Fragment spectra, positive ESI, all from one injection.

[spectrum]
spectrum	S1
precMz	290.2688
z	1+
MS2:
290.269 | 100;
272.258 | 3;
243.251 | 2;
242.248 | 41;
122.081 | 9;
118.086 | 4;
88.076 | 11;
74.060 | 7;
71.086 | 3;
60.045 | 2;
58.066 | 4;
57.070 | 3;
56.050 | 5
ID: Likely formula C16H35NO3 ([M+H]+, ion C16H36NO3+). Class: Organonitrogen compounds. Confidence 0.90. tR 5.1 min.
Peak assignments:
290.269 C16H36NO3+ (precursor)
272.258 C16H34NO2+ loss of H2O
242.248 C15H32NO+ loss of CH4O2
122.081 C4H12NO3+ loss of C12H24
118.086 C5H12NO2+ loss of C11H24O
88.076 C4H10NO+
74.060 C3H8NO+
71.086 C5H11+
60.045 C2H6NO+
58.066 C3H8N+
57.070 C4H9+
56.050 C3H6N+
Chance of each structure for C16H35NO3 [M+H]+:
N,N-bis(2-hydroxyethyl)dodecan-1-amine oxide, CCCCCCCCCCCC[N+]([O-])(CCO)CCO: 49%
none of these: 51%

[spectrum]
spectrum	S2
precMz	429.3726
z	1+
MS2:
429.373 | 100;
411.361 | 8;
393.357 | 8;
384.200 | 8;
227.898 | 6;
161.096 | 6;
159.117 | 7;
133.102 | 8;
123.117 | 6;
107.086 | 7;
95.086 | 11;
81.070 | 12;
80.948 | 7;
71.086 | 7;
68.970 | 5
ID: Ion formula C29H49O2+; adduct and structure open. Confidence 0.99. tR 5.1 min.
Peak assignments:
429.373 C29H49O2+ (precursor)
411.361 C29H47O+ loss of H2O
161.096 C11H13O+
159.117 C12H15+
133.102 C10H13+
123.117 C9H15+
107.086 C8H11+
95.086 C7H11+
81.070 C6H9+
71.086 C5H11+

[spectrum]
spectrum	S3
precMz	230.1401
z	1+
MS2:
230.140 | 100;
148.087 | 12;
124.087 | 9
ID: Ion formula C12H16N5+; adduct and structure open. Confidence 0.91. tR 5.7 min.
Peak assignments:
230.140 C12H16N5+ (precursor)
148.087 C8H10N3+ loss of C4H6N2
124.087 C6H10N3+ loss of C6H6N2

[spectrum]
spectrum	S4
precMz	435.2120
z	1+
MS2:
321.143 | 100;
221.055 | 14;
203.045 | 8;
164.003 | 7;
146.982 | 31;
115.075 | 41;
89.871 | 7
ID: Likely formula C18H37O8P ([M+Na]+, ion C18H37NaO8P+). Confidence 0.98. tR 6.2 min.
Peak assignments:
321.143 C12H27NaO6P+ loss of C6H10O2
221.055 C6H15NaO5P+
203.045 C6H13NaO4P+
146.982 C2H5NaO4P+
115.075 C6H11O2+
Chance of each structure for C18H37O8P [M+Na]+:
bis(2-butoxyethyl) 2-(4-oxobutoxy)ethyl phosphate, CCCCOCCOP(=O)(OCCOCCCC)OCCOCCCC=O: 11%
CCCCOCCOP(=O)(OCCOCCCC)OCCOC(=O)CCC (in silico): 8%
CCCCOCCOP(=O)(OCCOCCCC)OCCOC(=O)C(C)C (in silico): 3%
none of these: 78%

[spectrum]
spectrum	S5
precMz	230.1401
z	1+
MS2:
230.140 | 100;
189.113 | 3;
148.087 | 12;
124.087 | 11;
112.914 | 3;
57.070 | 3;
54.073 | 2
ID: Ion formula C12H16N5+; adduct and structure open. Confidence 1.00. tR 6.2 min.
Peak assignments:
230.140 C12H16N5+ (precursor)
189.113 C10H13N4+ loss of C2H3N
148.087 C8H10N3+ loss of C4H6N2
124.087 C6H10N3+ loss of C6H6N2
57.070 C4H9+ loss of C8H7N5

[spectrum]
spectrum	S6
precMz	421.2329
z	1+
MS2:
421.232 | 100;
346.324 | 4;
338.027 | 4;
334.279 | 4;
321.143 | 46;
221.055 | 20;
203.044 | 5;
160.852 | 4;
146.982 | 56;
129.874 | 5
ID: Likely formula C18H39O7P ([M+Na]+, ion C18H39NaO7P+). Confidence 0.99. tR 6.5 min.
Peak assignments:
421.232 C18H39NaO7P+ (precursor)
321.143 C12H27NaO6P+ loss of C6H12O
221.055 C6H15NaO5P+
203.044 C6H13NaO4P+
146.982 C2H5NaO4P+
Chance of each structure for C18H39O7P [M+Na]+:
Tri(butoxyethyl)phosphate, CCCCOCCOP(=O)(OCCOCCCC)OCCOCCCC: 17%
none of these: 83%

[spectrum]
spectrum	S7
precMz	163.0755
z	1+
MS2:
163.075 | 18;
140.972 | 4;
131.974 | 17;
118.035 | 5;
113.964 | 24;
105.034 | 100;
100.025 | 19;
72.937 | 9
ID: Ion formula C10H11O2+; adduct and structure open. Confidence 0.92. tR 6.5 min.
Peak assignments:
163.075 C10H11O2+ (precursor)
105.034 C7H5O+ loss of C3H6O
Chance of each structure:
Benzoylacetone, CC(=O)CC(=O)c1ccccc1 as [M+H]+: 30%
Allyl benzoate, C=CCOC(=O)c1ccccc1 as [M+H]+: 6%
2-hydroxypropyl benzoate, CC(O)COC(=O)c1ccccc1 as [M+H-H2O]+: 5%
3-hydroxypropyl benzoate, O=C(OCCCO)c1ccccc1 as [M+H-H2O]+: 3%
none of these: 56%

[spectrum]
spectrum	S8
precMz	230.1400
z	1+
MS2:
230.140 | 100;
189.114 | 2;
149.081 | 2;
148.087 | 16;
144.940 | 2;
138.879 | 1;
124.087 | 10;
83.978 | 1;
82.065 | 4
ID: Ion formula C12H16N5+; adduct and structure open. Class: Diazines. Confidence 0.99. tR 7.7 min.
Peak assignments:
230.140 C12H16N5+ (precursor)
189.114 C10H13N4+ loss of C2H3N
149.081 C7H9N4+ loss of C5H7N
148.087 C8H10N3+ loss of C4H6N2
124.087 C6H10N3+ loss of C6H6N2
82.065 C5H8N+ loss of C7H8N4

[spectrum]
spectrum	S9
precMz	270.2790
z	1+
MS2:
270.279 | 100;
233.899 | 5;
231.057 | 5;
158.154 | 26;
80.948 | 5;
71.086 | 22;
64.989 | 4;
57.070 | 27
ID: Likely formula C17H35NO ([M+H]+, ion C17H36NO+). Confidence 0.96. tR 7.9 min.
Peak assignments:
270.279 C17H36NO+ (precursor)
158.154 C9H20NO+ loss of C8H16
71.086 C5H11+ loss of C12H25NO
57.070 C4H9+
Chance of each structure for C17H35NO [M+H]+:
N,N-bis(2-ethylhexyl)formamide, CCCCC(CC)CN(C=O)CC(CC)CCCC: 28%
N,N-dioctylformamide, CCCCCCCCN(C=O)CCCCCCCC: 6%
N-octylnonanamide, CCCCCCCCNC(=O)CCCCCCCC: 4%
none of these: 62%

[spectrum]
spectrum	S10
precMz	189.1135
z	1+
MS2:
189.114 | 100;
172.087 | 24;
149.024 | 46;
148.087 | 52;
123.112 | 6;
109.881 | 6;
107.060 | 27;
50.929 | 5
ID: Ion formula C10H13N4+; adduct and structure open. Confidence 0.92. tR 8.4 min.
Peak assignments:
189.114 C10H13N4+ (precursor)
172.087 C10H10N3+ loss of NH3
148.087 C8H10N3+ loss of C2H3N
107.060 C6H7N2+ loss of C4H6N2

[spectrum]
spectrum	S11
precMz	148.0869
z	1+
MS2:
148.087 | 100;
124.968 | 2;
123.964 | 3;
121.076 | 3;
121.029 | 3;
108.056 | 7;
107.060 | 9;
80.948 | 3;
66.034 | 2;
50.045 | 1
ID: Ion formula C8H10N3+; adduct and structure open. Confidence 1.00. tR 8.5 min.
Peak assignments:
148.087 C8H10N3+ (precursor)
121.076 C7H9N2+ loss of HCN
108.056 C5H6N3+ loss of C3H4
107.060 C6H7N2+ loss of C2H3N
66.034 C4H4N+ loss of C4H6N2

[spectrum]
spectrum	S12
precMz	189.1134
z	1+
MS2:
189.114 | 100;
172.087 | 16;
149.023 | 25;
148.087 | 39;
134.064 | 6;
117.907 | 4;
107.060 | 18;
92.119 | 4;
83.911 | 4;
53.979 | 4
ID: Ion formula C10H13N4+; adduct and structure open. Confidence 1.00. tR 8.9 min.
Peak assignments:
189.114 C10H13N4+ (precursor)
172.087 C10H10N3+ loss of NH3
148.087 C8H10N3+ loss of C2H3N
107.060 C6H7N2+ loss of C4H6N2

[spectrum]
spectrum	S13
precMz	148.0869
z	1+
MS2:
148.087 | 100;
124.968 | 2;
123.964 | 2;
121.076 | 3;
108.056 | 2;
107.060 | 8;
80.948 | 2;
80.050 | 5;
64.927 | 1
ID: Ion formula C8H10N3+; adduct and structure open. Confidence 1.00. tR 9.0 min.
Peak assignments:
148.087 C8H10N3+ (precursor)
121.076 C7H9N2+ loss of HCN
108.056 C5H6N3+ loss of C3H4
107.060 C6H7N2+ loss of C2H3N
80.050 C5H6N+ loss of C3H4N2

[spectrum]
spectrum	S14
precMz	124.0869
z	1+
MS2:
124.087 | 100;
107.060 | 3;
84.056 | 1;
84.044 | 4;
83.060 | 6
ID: Ion formula C6H10N3+; adduct and structure open. Class: Diazines. Confidence 1.00. tR 9.3 min.
Peak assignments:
124.087 C6H10N3+ (precursor)
107.060 C6H7N2+ loss of NH3
84.056 C3H6N3+ loss of C3H4
83.060 C4H7N2+ loss of C2H3N

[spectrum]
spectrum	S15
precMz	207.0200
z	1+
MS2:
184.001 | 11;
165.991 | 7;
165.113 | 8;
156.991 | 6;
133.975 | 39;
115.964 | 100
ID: No annotation. tR 9.4 min.

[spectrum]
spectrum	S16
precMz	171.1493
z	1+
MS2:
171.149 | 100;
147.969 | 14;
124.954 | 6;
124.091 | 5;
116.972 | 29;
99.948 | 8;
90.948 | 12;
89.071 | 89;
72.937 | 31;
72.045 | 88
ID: Likely formula C9H18N2O ([M+H]+, ion C9H19N2O+). Confidence 0.97. tR 9.5 min.
Peak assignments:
171.149 C9H19N2O+ (precursor)
89.071 C3H9N2O+ loss of C6H10
72.045 C3H6NO+ loss of C6H13N
Chance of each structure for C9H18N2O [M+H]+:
3-Cyclohexyl-1,1-dimethylurea, CN(C)C(=O)NC1CCCCC1: 41%
none of these: 59%

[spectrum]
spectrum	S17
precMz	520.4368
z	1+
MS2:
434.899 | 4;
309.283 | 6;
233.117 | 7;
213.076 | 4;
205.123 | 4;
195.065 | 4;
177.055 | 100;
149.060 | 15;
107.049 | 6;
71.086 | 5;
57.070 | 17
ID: Likely formula C32H54O4 ([M+NH4]+, ion C32H58NO4+). Confidence 0.98. tR 10.1 min.
Peak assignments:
233.117 C14H17O3+
205.123 C13H17O2+
195.065 C10H11O4+
177.055 C10H9O3+
149.060 C9H9O2+
107.049 C7H7O+
71.086 C5H11+
57.070 C4H9+

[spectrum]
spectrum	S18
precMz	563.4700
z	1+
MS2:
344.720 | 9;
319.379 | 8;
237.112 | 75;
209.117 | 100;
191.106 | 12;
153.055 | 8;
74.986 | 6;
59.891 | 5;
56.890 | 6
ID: Likely formula C35H62O5 ([M+H]+, ion C35H63O5+). Confidence 0.94. tR 10.4 min.
Peak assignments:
237.112 C13H17O4+
209.117 C12H17O3+
191.106 C12H15O2+
153.055 C8H9O3+

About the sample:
Acquired on: Q Exactive
Run type: blank
Method: C18 positive mode Q Exactive
Title: ONR Primary - Human-Plasma
